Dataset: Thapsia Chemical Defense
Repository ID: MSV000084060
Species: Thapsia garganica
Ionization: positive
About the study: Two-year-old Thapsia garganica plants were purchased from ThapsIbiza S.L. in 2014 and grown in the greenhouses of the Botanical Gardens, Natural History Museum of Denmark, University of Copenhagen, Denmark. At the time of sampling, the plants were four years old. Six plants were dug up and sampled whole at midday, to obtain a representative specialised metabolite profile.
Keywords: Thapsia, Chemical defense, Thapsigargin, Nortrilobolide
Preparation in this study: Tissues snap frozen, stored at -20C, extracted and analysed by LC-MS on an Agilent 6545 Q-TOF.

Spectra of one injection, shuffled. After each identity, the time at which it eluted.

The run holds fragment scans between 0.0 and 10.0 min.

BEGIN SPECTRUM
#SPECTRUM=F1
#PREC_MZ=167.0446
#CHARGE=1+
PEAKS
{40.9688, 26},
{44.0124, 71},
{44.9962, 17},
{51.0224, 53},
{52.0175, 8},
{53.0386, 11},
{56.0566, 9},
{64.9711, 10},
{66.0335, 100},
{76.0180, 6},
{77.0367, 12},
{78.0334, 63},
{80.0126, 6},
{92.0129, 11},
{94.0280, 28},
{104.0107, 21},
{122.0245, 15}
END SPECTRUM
C7H7N2O3+; most likely C7H6N2O3 as [M+H]+. No structure assigned. Estimated probability 0.99. RT = 0.7 min.
Annotated peaks: 44.0124 CH2NO+; 44.9962 CHO2+; 51.0224 C4H3+; 52.0175 C3H2N+; 53.0386 C4H5+; 66.0335 C4H4N+; 78.0334 C5H4N+ (C2H3NO3 lost); 80.0126 C4H2NO+ (C3H5NO2 lost); 94.0280 C5H4NO+ (C2H3NO2 lost); 122.0245 C6H4NO2+ (CH3NO lost)
Ranked candidates for C7H6N2O3 [M+H]+: 6-carbamoylpyridine-2-carboxylic acid, NC(=O)c1cccc(C(=O)O)n1: 24%; 2-carbamoylpyridine-4-carboxylic acid, NC(=O)c1cc(C(=O)O)ccn1: 9%; 6-carbamoylpyridine-3-carboxylic acid, NC(=O)c1ccc(C(=O)O)cn1: 4%; something else: 63%

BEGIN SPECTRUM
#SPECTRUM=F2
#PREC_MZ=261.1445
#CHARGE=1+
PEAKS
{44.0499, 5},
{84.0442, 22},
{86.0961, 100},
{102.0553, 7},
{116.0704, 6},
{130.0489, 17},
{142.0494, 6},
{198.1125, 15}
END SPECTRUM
Formula C11H20N2O5, ion [M+H]+. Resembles gamma-Glutamylleucine (CC(C)CC(NC(=O)CCC(N)C(=O)O)C(=O)O) but not peak for peak; possibly an isomer. RT = 0.7 min.
Annotated peaks: 84.0442 C4H6NO+; 86.0961 C5H12N+; 102.0553 C4H8NO2+; 130.0489 C5H8NO3+; 142.0494 C6H8NO3+; 198.1125 C10H16NO3+ (CH5NO2 lost)

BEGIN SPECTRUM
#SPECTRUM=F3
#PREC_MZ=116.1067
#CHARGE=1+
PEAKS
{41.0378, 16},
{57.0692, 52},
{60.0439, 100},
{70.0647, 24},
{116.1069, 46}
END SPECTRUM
Ion formula C6H14NO+; adduct and structure open. Estimated probability 1.00. RT = 1.2 min.
Annotated peaks: 41.0378 C3H5+ (C3H9NO lost); 57.0692 C4H9+ (C2H5NO lost); 60.0439 C2H6NO+ (C4H8 lost); 70.0647 C4H8N+ (C2H6O lost); 116.1069 C6H14NO+ precursor

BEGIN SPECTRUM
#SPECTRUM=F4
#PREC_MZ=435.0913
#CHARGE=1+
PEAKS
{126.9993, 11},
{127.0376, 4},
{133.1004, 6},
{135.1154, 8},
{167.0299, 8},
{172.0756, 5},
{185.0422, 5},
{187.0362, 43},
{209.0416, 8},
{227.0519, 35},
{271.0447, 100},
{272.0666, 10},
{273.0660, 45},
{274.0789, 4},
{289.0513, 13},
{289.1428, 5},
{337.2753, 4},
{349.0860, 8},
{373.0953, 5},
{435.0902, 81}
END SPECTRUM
C18H20NaO11+; most likely C18H20O11 as [M+Na]+. No structure assigned. Estimated probability 0.94. RT = 1.5 min.
Annotated peaks: 126.9993 C3H4NaO4+; 127.0376 C6H7O3+; 133.1004 C10H13+; 135.1154 C10H15+; 167.0299 C6H8NaO4+; 185.0422 C6H10NaO5+; 187.0362 C9H8NaO3+; 209.0416 C8H10NaO5+; 227.0519 C8H12NaO6+; 271.0447 C11H11O8+; 289.0513 C9H14NaO9+; 349.0860 C15H18NaO8+ (C3H2O3 lost); 435.0902 C18H20NaO11+ precursor

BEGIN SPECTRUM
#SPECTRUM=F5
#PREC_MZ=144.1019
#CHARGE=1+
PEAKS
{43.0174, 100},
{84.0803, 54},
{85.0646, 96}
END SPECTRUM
Ion formula C7H14NO2+; adduct and structure open. Estimated probability 1.00. RT = 0.6 min.
Annotated peaks: 43.0174 C2H3O+; 84.0803 C5H10N+ (C2H4O2 lost); 85.0646 C5H9O+ (C2H5NO lost)

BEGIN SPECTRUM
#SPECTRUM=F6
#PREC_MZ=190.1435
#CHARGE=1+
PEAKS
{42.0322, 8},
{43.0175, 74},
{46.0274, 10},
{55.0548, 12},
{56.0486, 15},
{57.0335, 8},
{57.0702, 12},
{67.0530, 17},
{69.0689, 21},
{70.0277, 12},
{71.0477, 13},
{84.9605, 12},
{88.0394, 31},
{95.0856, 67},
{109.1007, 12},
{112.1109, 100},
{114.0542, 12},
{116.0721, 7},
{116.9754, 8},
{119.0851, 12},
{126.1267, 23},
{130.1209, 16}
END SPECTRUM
C9H20NO3+; most likely C9H19NO3 as [M+H]+. No structure assigned. Likely class: Carboxylic acids and derivatives. Estimated probability 0.98. RT = 0.7 min.
Annotated peaks: 43.0175 C2H3O+; 55.0548 C4H7+; 56.0486 C3H6N+; 57.0335 C3H5O+; 57.0702 C4H9+; 67.0530 C5H7+; 69.0689 C5H9+; 70.0277 C3H4NO+; 88.0394 C3H6NO2+; 95.0856 C7H11+ (C2H9NO3 lost); 109.1007 C8H13+ (CH7NO3 lost); 112.1109 C7H14N+ (C2H6O3 lost); 119.0851 C9H11+ (H9NO3 lost); 126.1267 C8H16N+ (CH2O2 + H2O lost)
Ranked candidates for C9H19NO3 [M+H]+: CCCCCC(O)C(N)CC(=O)O (in silico): 8%; CCCCC(O)CC(N)CC(=O)O (in silico): 6%; something else: 86%

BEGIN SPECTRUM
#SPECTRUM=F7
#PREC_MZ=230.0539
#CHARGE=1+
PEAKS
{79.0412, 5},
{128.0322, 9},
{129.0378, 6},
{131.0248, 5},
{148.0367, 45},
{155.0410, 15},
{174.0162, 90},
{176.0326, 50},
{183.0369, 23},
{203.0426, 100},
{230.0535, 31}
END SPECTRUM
Neutral formula C9H6F3N3O ([M+H]+); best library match Flonicamid, SMILES N#CCNC(=O)c1cnccc1C(F)(F)F. Stereochemistry is not determined. RT = 1.4 min.
Annotated peaks: 148.0367 C6H5F3N+ from *c1cnccc1C(F)(F)F; 155.0410 C7H5F2N2+ (C2H2FNO lost); 174.0162 C7H3F3NO+ from *C(=O)c1cnccc1C(F)(F)F; 176.0326 C7H5F3NO+ from *C(=O)c1cnccc1C(F)(F)F; 183.0369 C8H5F2N2O+ (CH2FN lost); 203.0426 C8H6F3N2O+ (HCN lost); 230.0535 C9H7F3N3O+ precursor

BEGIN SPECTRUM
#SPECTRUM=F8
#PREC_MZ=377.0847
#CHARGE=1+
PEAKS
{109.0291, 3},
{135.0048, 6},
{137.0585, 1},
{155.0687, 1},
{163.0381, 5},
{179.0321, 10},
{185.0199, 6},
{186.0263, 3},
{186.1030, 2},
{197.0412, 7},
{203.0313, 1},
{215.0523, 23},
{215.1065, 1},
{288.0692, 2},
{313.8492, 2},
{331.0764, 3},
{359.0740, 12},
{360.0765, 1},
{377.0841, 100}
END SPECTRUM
C16H18O9, [M+Na]+: Chlorogenic Acid or an isomer (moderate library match). O=C(C=Cc1ccc(O)c(O)c1)OC1CC(O)(C(=O)O)CC(O)C1O. RT = 1.1 min.
Annotated peaks: 135.0048 C5H4NaO3+; 163.0381 C9H7O3+; 185.0199 C9H6NaO3+; 197.0412 C7H10NaO5+; 203.0313 C9H8NaO4+; 215.0523 C7H12NaO6+; 331.0764 C15H16NaO7+ (CH2O2 lost); 359.0740 C16H16NaO8+ (H2O lost); 377.0841 C16H18NaO9+ precursor
